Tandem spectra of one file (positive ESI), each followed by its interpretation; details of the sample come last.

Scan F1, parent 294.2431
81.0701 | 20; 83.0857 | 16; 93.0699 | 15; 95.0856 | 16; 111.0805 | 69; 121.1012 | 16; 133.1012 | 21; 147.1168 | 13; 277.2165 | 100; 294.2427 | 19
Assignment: Composition C18H32NO2+; not identified further. Observed at 596 s.
Peaks: 81.0701 C6H9+; 83.0857 C6H11+; 93.0699 C7H9+; 95.0856 C7H11+; 111.0805 C7H11O+; 121.1012 C9H13+; 133.1012 C10H13+; 147.1168 C11H15+; 277.2165 C18H29O2+; 294.2427 C18H32NO2+ precursor

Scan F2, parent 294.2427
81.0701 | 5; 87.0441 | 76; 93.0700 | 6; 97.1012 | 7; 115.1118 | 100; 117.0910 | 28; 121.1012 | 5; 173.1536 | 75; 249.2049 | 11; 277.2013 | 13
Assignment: Composition C18H32NO2+; not identified further. Observed at 590 s.
Peaks: 81.0701 C6H9+; 87.0441 C4H7O2+; 93.0700 C7H9+; 97.1012 C7H13+; 115.1118 C7H15O+; 117.0910 C6H13O2+; 121.1012 C9H13+; 173.1536 C10H21O2+

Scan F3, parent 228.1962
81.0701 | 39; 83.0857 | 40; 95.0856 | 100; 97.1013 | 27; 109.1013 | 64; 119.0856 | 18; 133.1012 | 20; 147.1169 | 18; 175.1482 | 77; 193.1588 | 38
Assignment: Composition C13H26NO2+; not identified further. Likely class: Fatty Acyls. Observed at 598 s.
Peaks: 81.0701 C6H9+; 83.0857 C6H11+; 95.0856 C7H11+; 97.1013 C7H13+; 109.1013 C8H13+; 119.0856 C9H11+; 133.1012 C10H13+; 147.1169 C11H15+; 175.1482 C13H19+; 193.1588 C13H21O+

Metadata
Acquired on: Q Exactive
Study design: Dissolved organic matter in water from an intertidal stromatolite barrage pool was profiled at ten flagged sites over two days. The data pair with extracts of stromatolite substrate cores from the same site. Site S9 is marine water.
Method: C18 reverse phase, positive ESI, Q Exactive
Run type: blank
Data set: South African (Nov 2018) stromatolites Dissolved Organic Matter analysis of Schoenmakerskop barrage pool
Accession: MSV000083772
